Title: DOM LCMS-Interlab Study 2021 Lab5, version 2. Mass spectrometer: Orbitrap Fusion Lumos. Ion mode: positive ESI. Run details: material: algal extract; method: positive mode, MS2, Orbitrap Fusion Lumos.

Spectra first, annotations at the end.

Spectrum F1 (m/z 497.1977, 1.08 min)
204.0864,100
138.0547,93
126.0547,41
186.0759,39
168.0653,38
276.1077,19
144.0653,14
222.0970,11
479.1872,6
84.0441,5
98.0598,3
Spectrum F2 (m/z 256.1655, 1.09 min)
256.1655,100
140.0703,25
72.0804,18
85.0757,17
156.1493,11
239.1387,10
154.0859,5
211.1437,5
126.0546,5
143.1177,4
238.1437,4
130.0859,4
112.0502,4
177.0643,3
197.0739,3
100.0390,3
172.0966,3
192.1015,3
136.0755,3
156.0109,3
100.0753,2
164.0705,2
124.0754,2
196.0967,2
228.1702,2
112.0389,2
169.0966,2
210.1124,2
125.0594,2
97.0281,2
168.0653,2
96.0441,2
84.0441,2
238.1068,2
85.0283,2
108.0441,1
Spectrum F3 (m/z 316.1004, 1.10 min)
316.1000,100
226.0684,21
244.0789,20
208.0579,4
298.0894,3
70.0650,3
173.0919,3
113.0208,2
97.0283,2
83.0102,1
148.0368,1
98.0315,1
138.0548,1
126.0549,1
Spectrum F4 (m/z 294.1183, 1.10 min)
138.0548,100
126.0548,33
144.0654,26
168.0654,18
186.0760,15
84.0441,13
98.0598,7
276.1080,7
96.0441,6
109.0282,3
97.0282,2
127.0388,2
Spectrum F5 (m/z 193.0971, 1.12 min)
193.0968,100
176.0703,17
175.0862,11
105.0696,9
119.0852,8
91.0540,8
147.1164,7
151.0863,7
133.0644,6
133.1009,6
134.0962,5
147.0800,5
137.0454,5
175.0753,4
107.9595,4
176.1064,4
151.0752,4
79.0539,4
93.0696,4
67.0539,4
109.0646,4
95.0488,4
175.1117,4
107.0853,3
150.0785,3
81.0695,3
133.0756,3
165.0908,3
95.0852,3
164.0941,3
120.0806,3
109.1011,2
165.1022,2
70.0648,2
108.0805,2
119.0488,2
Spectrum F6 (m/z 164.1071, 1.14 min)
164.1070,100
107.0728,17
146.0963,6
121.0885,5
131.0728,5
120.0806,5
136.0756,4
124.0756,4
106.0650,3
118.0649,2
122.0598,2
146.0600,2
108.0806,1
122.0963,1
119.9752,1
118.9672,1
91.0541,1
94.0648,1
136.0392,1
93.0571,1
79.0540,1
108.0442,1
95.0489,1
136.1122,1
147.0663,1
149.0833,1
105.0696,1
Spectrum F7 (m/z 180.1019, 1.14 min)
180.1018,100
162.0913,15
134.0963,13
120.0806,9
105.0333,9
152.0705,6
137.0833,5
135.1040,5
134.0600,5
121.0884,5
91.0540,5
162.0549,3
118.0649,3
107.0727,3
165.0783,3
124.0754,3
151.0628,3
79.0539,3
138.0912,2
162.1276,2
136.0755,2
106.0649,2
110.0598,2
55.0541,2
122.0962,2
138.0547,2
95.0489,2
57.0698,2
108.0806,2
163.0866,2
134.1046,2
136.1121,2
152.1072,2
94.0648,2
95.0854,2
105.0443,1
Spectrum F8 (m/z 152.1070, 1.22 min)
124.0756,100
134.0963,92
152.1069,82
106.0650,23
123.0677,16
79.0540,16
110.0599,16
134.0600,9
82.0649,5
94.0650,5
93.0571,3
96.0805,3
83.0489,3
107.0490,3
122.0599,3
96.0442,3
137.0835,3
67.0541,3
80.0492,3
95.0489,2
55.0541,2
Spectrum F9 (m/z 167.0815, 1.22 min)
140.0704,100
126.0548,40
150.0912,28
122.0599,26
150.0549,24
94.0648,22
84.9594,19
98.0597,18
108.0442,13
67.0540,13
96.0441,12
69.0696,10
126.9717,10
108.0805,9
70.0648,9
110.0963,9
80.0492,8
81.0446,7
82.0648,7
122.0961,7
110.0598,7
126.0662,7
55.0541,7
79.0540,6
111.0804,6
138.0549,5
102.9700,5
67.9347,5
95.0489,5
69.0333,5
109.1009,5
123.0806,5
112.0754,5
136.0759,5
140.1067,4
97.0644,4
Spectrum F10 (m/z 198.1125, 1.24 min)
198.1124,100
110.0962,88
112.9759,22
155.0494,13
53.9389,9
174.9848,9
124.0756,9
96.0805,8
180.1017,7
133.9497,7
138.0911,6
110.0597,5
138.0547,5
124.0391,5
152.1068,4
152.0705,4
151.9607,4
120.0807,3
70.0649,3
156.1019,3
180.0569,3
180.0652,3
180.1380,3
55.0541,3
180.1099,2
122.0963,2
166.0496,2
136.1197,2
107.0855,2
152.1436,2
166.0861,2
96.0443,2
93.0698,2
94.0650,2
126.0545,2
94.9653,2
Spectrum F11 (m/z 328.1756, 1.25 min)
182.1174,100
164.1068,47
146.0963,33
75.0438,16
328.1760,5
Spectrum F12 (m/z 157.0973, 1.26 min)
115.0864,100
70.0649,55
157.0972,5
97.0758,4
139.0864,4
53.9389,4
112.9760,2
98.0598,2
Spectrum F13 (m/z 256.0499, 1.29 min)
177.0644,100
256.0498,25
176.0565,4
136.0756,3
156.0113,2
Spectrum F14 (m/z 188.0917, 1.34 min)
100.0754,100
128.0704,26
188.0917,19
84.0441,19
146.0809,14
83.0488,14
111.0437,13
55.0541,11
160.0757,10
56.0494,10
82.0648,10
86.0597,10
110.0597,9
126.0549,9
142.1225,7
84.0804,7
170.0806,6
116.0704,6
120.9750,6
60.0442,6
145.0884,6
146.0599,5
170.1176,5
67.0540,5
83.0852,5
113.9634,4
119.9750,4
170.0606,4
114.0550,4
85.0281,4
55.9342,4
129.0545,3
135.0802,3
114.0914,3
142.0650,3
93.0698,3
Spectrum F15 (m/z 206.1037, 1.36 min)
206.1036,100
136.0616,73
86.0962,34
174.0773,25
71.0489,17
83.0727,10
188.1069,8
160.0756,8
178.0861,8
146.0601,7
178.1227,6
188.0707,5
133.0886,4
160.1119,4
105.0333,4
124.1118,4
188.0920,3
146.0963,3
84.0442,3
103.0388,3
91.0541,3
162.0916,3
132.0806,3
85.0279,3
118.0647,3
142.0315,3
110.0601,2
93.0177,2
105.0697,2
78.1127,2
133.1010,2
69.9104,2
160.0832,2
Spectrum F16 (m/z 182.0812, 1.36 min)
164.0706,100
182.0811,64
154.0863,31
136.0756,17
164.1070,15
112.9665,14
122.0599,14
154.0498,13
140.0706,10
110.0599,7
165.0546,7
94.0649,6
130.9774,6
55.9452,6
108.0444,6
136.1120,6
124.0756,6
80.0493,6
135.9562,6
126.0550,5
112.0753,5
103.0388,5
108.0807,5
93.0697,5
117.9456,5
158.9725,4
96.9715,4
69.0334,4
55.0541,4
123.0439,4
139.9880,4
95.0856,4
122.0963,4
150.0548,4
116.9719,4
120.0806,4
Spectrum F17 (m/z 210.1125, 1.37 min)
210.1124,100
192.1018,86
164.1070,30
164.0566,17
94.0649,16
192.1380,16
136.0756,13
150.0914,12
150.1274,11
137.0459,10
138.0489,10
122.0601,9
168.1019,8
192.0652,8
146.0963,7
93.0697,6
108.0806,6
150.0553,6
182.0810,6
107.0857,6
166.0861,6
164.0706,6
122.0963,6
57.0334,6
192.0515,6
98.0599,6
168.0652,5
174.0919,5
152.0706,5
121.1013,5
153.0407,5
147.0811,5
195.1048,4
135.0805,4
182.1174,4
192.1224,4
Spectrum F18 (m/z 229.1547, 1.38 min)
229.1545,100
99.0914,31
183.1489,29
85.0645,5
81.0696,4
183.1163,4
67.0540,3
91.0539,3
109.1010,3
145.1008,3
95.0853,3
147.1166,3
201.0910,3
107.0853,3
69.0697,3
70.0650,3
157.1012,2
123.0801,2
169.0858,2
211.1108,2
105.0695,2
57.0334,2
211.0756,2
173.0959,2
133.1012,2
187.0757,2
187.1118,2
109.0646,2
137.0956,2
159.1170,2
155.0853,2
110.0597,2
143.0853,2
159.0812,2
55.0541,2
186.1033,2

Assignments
F1 (497.1977): [M+H]+ of (NAG)(NAM)-None (C19H32N2O13); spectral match. CC(=O)NC1C(OC2C(CO)OC(O)C(NC(C)=O)C2OC(C)C(=O)O)OC(CO)C(O)C1O. (Organic oxygen compounds / Organooxygen compounds).
Fragment ions: m/z 84.0441 C4H6NO+; m/z 98.0598 C5H8NO+; m/z 126.0547 C6H8NO2+; m/z 138.0547 C7H8NO2+; m/z 144.0653 C6H10NO3+; m/z 168.0653 C8H10NO3+; m/z 186.0759 C8H12NO4+; m/z 204.0864 C8H14NO5+ HexNAc oxonium; m/z 276.1077 C11H18NO7+ (*C1C(CO)OC(O)C(NC(C)=O)C1OC(C)C(=O)O)
F2 (256.1655): Ion formula probably C12H22N3O3+.
Fragment ions: m/z 72.0804 C4H10N+; m/z 84.0441 C4H6NO+; m/z 85.0283 C4H5O2+; m/z 85.0757 C4H9N2+; m/z 96.0441 C5H6NO+; m/z 97.0281 C5H5O2+; m/z 100.0390 C4H6NO2+; m/z 100.0753 C5H10NO+; m/z 108.0441 C6H6NO+; m/z 112.0389 C5H6NO2+; m/z 112.0502 C4H6N3O+; m/z 124.0754 C7H10NO+; m/z 125.0594 C7H9O2+; m/z 126.0546 C6H8NO2+; m/z 130.0859 C6H12NO2+; m/z 136.0755 C8H10NO+; m/z 140.0703 C7H10NO2+; m/z 143.1177 C7H15N2O+; m/z 154.0859 C8H12NO2+; m/z 156.1493 C8H18N3+; m/z 164.0705 C9H10NO2+ (loss of C3H12N2O); m/z 168.0653 C8H10NO3+ (loss of C4H12N2); m/z 169.0966 C8H13N2O2+ (loss of C4H9NO); m/z 172.0966 C8H14NO3+ (loss of C4H8N2); m/z 192.1015 C11H14NO2+ (loss of CH8N2O); m/z 196.0967 C10H14NO3+ (loss of C2H8N2); m/z 210.1124 C11H16NO3+ (loss of CH6N2); m/z 211.1437 C11H19N2O2+ (loss of CH3NO); m/z 228.1702 C11H22N3O2+ (loss of CO); m/z 239.1387 C12H19N2O3+ (loss of NH3); m/z 256.1655 precursor
F3 (316.1004): [M+Na]+ of N-Acetylmuramic Acid (C11H19NO8); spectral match. CC(=O)NC1C(O)OC(CO)C(O)C1OC(C)C(=O)O. Compound class: Organic oxygen compounds > Organooxygen compounds.
Fragment ions: m/z 83.0102 C2H4NaO2+; m/z 113.0208 C3H6NaO3+; m/z 126.0549 C6H8NO2+; m/z 138.0548 C7H8NO2+; m/z 148.0368 C6H7NNaO2+; m/z 208.0579 C8H11NNaO4+; m/z 226.0684 C8H13NNaO5+ (loss of C3H6O3); m/z 244.0789 C8H15NNaO6+ (loss of C3H4O2); m/z 298.0894 C11H17NNaO7+ (loss of H2O); m/z 316.1000 precursor
F4 (294.1183): Neutral formula C11H19NO8 ([M+H]+); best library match N-Acetylmuramic Acid, SMILES CC(=O)NC1C(O)OC(CO)C(O)C1OC(C)C(=O)O. Class: Organooxygen compounds.
Fragment ions: m/z 84.0441 C4H6NO+; m/z 96.0441 C5H6NO+; m/z 97.0282 C5H5O2+; m/z 98.0598 C5H8NO+; m/z 109.0282 C6H5O2+; m/z 126.0548 C6H8NO2+; m/z 127.0388 C6H7O3+; m/z 138.0548 C7H8NO2+; m/z 144.0654 C6H10NO3+; m/z 168.0654 C8H10NO3+; m/z 186.0760 C8H12NO4+; m/z 276.1080 C11H18NO7+ (loss of H2O)
F5 (193.0971): The ion is C10H13N2O2+. Confidence 0.98.
Fragment ions: m/z 67.0539 C5H7+; m/z 70.0648 C4H8N+; m/z 79.0539 C6H7+; m/z 81.0695 C6H9+; m/z 91.0540 C7H7+; m/z 93.0696 C7H9+; m/z 95.0488 C6H7O+ (loss of C4H6N2O); m/z 95.0852 C7H11+ (loss of C3H2N2O2); m/z 105.0696 C8H9+ (loss of C2H4N2O2); m/z 107.0853 C8H11+ (loss of C2H2N2O2); m/z 108.0805 C7H10N+ (loss of C3H3NO2); m/z 109.0646 C7H9O+ (loss of C3H4N2O); m/z 109.1011 C8H13+ (loss of C2N2O2); m/z 119.0488 C8H7O+ (loss of C2H6N2O); m/z 119.0852 C9H11+ (loss of CH2N2O2); m/z 120.0806 C8H10N+ (loss of C2H3NO2); m/z 133.0644 C9H9O+ (loss of CH4N2O); m/z 133.0756 C8H9N2+ (loss of C2H4O2); m/z 134.0962 C9H12N+ (loss of CHNO2); m/z 150.0785 C8H10N2O+•; m/z 151.0752 C9H11O2+ (loss of CH2N2); m/z 151.0863 C8H11N2O+ (loss of C2H2O); m/z 164.0941 C9H12N2O+•; m/z 165.1022 C9H13N2O+ (loss of CO); m/z 175.0862 C10H11N2O+ (loss of H2O); m/z 176.0703 C10H10NO2+ (loss of NH3); m/z 193.0968 precursor
F6 (164.1071): The ion is C10H14NO+.
Fragment ions: m/z 91.0541 C7H7+ (loss of C3H7NO); m/z 94.0648 C6H8N+ (loss of C4H6O); m/z 106.0650 C7H8N+ (loss of C3H6O); m/z 107.0728 C7H9N+•; m/z 108.0806 C7H10N+ (loss of C3H4O); m/z 118.0649 C8H8N+ (loss of C2H6O); m/z 120.0806 C8H10N+ (loss of C2H4O); m/z 121.0885 C8H11N+•; m/z 122.0598 C7H8NO+ (loss of C3H6); m/z 122.0963 C8H12N+ (loss of C2H2O); m/z 124.0756 C7H10NO+ (loss of C3H4); m/z 131.0728 C9H9N+•; m/z 136.0756 C8H10NO+ (loss of C2H4); m/z 146.0963 C10H12N+ (loss of H2O); m/z 164.1070 precursor
F7 (180.1019): The ion is C10H14NO2+. Confidence 0.96.
Fragment ions: m/z 55.0541 C4H7+; m/z 57.0698 C4H9+; m/z 79.0539 C6H7+; m/z 91.0540 C7H7+ (loss of C3H7NO2); m/z 94.0648 C6H8N+ (loss of C4H6O2); m/z 95.0489 C6H7O+ (loss of C4H7NO); m/z 95.0854 C7H11+ (loss of C3H3NO2); m/z 105.0333 C7H5O+ (loss of C3H9NO); m/z 106.0649 C7H8N+ (loss of C3H6O2); m/z 107.0727 C7H9N+•; m/z 108.0806 C7H10N+ (loss of C3H4O2); m/z 110.0598 C6H8NO+ (loss of C4H6O); m/z 118.0649 C8H8N+ (loss of C2H6O2); m/z 120.0806 C8H10N+ (loss of C2H4O2); m/z 121.0884 C8H11N+•; m/z 122.0962 C8H12N+ (loss of C2H2O2); m/z 124.0754 C7H10NO+ (loss of C3H4O); m/z 134.0600 C8H8NO+ (loss of C2H6O); m/z 134.0963 C9H12N+ (loss of CH2O2); m/z 135.1040 C9H13N+•; m/z 136.0755 C8H10NO+ (loss of C2H4O); m/z 136.1121 C9H14N+ (loss of CO2); m/z 137.0833 C8H11NO+•; m/z 138.0547 C7H8NO2+ (loss of C3H6); m/z 138.0912 C8H12NO+ (loss of C2H2O); m/z 151.0628 C8H9NO2+•; m/z 152.0705 C8H10NO2+ (loss of C2H4); m/z 152.1072 C9H14NO+ (loss of CO); m/z 162.0913 C10H12NO+ (loss of H2O); m/z 165.0783 C9H11NO2+•; m/z 180.1018 precursor
F8 (152.1070): Ion C9H14NO+, likely [M+H]+ of C9H13NO; structure open. Confidence 0.91.
Fragment ions: m/z 79.0540 C6H7+ (loss of C3H7NO); m/z 82.0649 C5H8N+ (loss of C4H6O); m/z 94.0650 C6H8N+ (loss of C3H6O); m/z 106.0650 C7H8N+ (loss of C2H6O); m/z 110.0599 C6H8NO+ (loss of C3H6); m/z 123.0677 C7H9NO+•; m/z 124.0756 C7H10NO+ (loss of C2H4); m/z 134.0963 C9H12N+ (loss of H2O); m/z 152.1069 precursor
F9 (167.0815): The ion is C8H11N2O2+. Confidence 0.96.
Fragment ions: m/z 55.0541 C4H7+; m/z 67.0540 C5H7+; m/z 69.0333 C4H5O+ (loss of C4H6N2O); m/z 69.0696 C5H9+ (loss of C3H2N2O2); m/z 70.0648 C4H8N+ (loss of C4H3NO2); m/z 79.0540 C6H7+ (loss of C2H4N2O2); m/z 80.0492 C5H6N+ (loss of C3H5NO2); m/z 81.0446 C4H5N2+ (loss of C4H6O2); m/z 82.0648 C5H8N+ (loss of C3H3NO2); m/z 94.0648 C6H8N+ (loss of C2H3NO2); m/z 95.0489 C6H7O+ (loss of C2H4N2O); m/z 96.0441 C5H6NO+ (loss of C3H5NO); m/z 97.0644 C6H9O+ (loss of C2H2N2O); m/z 98.0597 C5H8NO+ (loss of C3H3NO); m/z 108.0442 C6H6NO+ (loss of C2H5NO); m/z 108.0805 C7H10N+ (loss of CHNO2); m/z 110.0598 C6H8NO+ (loss of C2H3NO); m/z 111.0804 C7H11O+ (loss of CN2O); m/z 112.0754 C6H10NO+ (loss of C2HNO); m/z 122.0599 C7H8NO+ (loss of CH3NO); m/z 126.0548 C6H8NO2+ (loss of C2H3N); m/z 138.0549 C7H8NO2+ (loss of CH3N); m/z 140.0704 C7H10NO2+ (loss of HCN); m/z 150.0549 C8H8NO2+ (loss of NH3)
F10 (198.1125): The ion is C10H16NO3+.
Fragment ions: m/z 96.0805 C6H10N+; m/z 110.0597 C6H8NO+ (loss of C4H8O2); m/z 110.0962 C7H12N+ (loss of C3H4O3); m/z 124.0391 C6H6NO2+ (loss of C4H10O); m/z 124.0756 C7H10NO+ (loss of C3H6O2); m/z 138.0547 C7H8NO2+ (loss of C3H8O); m/z 138.0911 C8H12NO+ (loss of C2H4O2); m/z 152.0705 C8H10NO2+ (loss of C2H6O); m/z 152.1068 C9H14NO+ (loss of CH2O2); m/z 180.1017 C10H14NO2+ (loss of H2O); m/z 198.1124 precursor
F11 (328.1756): The ion is C16H26NO6+.
Fragment ions: m/z 75.0438 C3H7O2+; m/z 146.0963 C10H12N+; m/z 164.1068 C10H14NO+; m/z 182.1174 C10H16NO2+; m/z 328.1760 precursor
F12 (157.0973): Ion C7H13N2O2+, likely [M+H]+ of C7H12N2O2; structure open.
Possible structures for C7H12N2O2 [M+H]+ (probability): CC(=O)NC1CCCNC1=O (0.33); none of these (0.67)
Fragment ions: m/z 70.0649 C4H8N+ (loss of C3H5NO2); m/z 97.0758 C5H9N2+ (loss of C2H4O2); m/z 115.0864 C5H11N2O+ (loss of C2H2O); m/z 157.0972 precursor
F13 (256.0499): Formula only (level 4): C8H9N5O3S, [M+H]+.
Fragment ions: m/z 176.0565 C7H6N5O+ (loss of CH4O2S); m/z 177.0644 C7H7N5O+•; m/z 256.0498 precursor
F14 (188.0917): The ion is C8H14NO4+. Confidence 1.00.
Fragment ions: m/z 55.0541 C4H7+; m/z 56.0494 C3H6N+; m/z 60.0442 C2H6NO+; m/z 67.0540 C5H7+; m/z 82.0648 C5H8N+; m/z 83.0488 C5H7O+; m/z 83.0852 C6H11+; m/z 84.0441 C4H6NO+; m/z 84.0804 C5H10N+; m/z 86.0597 C4H8NO+; m/z 100.0754 C5H10NO+ (loss of C3H4O3); m/z 110.0597 C6H8NO+ (loss of C2H6O3); m/z 111.0437 C6H7O2+ (loss of C2H7NO2); m/z 116.0704 C5H10NO2+ (loss of C3H4O2); m/z 126.0549 C6H8NO2+ (loss of C2H6O2); m/z 128.0704 C6H10NO2+ (loss of C2H4O2); m/z 146.0809 C6H12NO3+ (loss of C2H2O); m/z 170.0806 C8H12NO3+ (loss of H2O); m/z 188.0917 precursor
F15 (206.1037): Precursor ion composition C9H12N5O+; no structure assigned.
Fragment ions: m/z 71.0489 C4H7O+; m/z 84.0442 C4H6NO+; m/z 136.0616 C5H6N5+ (loss of C4H6O); m/z 174.0773 C8H8N5+ (loss of CH4O); m/z 188.0920 C9H10N5+ (loss of H2O); m/z 206.1036 precursor
F16 (182.0812): Ion C9H12NO3+, likely [M+H]+ of C9H11NO3; structure open. Confidence 0.85.
Possible structures for C9H11NO3 [M+H]+ (probability): Tyrosine, NC(Cc1ccc(O)cc1)C(=O)O (0.12); N-but-2-enoyl-N-formylbut-2-enamide, CC=CC(=O)N(C=O)C(=O)C=CC (0.04); 3-(ethylamino)-4-hydroxybenzoic acid, CCNc1cc(C(=O)O)ccc1O (0.03); none of these (0.81)
Fragment ions: m/z 80.0493 C5H6N+; m/z 93.0697 C7H9+ (loss of C2H3NO3); m/z 94.0649 C6H8N+ (loss of C3H4O3); m/z 103.0388 C4H7O3+ (loss of C5H5N); m/z 108.0444 C6H6NO+ (loss of C3H6O2); m/z 108.0807 C7H10N+ (loss of C2H2O3); m/z 110.0599 C6H8NO+ (loss of C3H4O2); m/z 112.0753 C6H10NO+ (loss of C3H2O2); m/z 122.0599 C7H8NO+ (loss of C2H4O2); m/z 124.0756 C7H10NO+ (loss of C2H2O2); m/z 126.0550 C6H8NO2+ (loss of C3H4O); m/z 136.0756 C8H10NO+ (loss of CH2O2); m/z 140.0706 C7H10NO2+ (loss of C2H2O); m/z 154.0498 C7H8NO3+ (loss of C2H4); m/z 154.0863 C8H12NO2+ (loss of CO); m/z 164.0706 C9H10NO2+ (loss of H2O); m/z 165.0546 C9H9O3+ (loss of NH3); m/z 182.0811 precursor
F17 (210.1125): Ion C11H16NO3+, likely [M+H]+ of C11H15NO3; structure open. Confidence 0.72.
Fragment ions: m/z 57.0334 C3H5O+; m/z 93.0697 C7H9+; m/z 94.0649 C6H8N+; m/z 98.0599 C5H8NO+; m/z 107.0857 C8H11+; m/z 108.0806 C7H10N+; m/z 121.1013 C9H13+ (loss of C2H3NO3); m/z 122.0601 C7H8NO+ (loss of C4H8O2); m/z 122.0963 C8H12N+ (loss of C3H4O3); m/z 135.0805 C9H11O+ (loss of C2H5NO2); m/z 136.0756 C8H10NO+ (loss of C3H6O2); m/z 137.0459 C7H7NO2+•; m/z 146.0963 C10H12N+ (loss of CH2O2 + H2O); m/z 147.0811 C10H11O+ (loss of CH5NO2); m/z 150.0553 C8H8NO2+ (loss of C3H8O); m/z 150.0914 C9H12NO+ (loss of C2H4O2); m/z 152.0706 C8H10NO2+ (loss of C3H6O); m/z 164.0706 C9H10NO2+ (loss of C2H6O); m/z 164.1070 C10H14NO+ (loss of CH2O2); m/z 166.0861 C9H12NO2+ (loss of C2H4O); m/z 168.0652 C8H10NO3+ (loss of C3H6); m/z 168.1019 C9H14NO2+ (loss of C2H2O); m/z 174.0919 C11H12NO+ (loss of 2 H2O); m/z 182.0810 C9H12NO3+ (loss of C2H4); m/z 182.1174 C10H16NO2+ (loss of CO); m/z 192.1018 C11H14NO2+ (loss of H2O); m/z 210.1124 precursor
F18 (229.1547): Ion C11H21N2O3+, likely [M+H]+ of C11H20N2O3; structure open.
Fragment ions: m/z 55.0541 C4H7+; m/z 57.0334 C3H5O+; m/z 67.0540 C5H7+; m/z 69.0697 C5H9+; m/z 70.0650 C4H8N+; m/z 81.0696 C6H9+; m/z 85.0645 C5H9O+; m/z 91.0539 C7H7+; m/z 95.0853 C7H11+; m/z 99.0914 C5H11N2+; m/z 105.0695 C8H9+; m/z 107.0853 C8H11+; m/z 109.0646 C7H9O+; m/z 109.1010 C8H13+; m/z 110.0597 C6H8NO+; m/z 123.0801 C8H11O+; m/z 133.1012 C10H13+ (loss of CH8N2O3); m/z 137.0956 C9H13O+ (loss of C2H8N2O2); m/z 169.0858 C9H13O3+ (loss of C2H8N2); m/z 183.1489 C10H19N2O+ (loss of CH2O2); m/z 229.1545 precursor
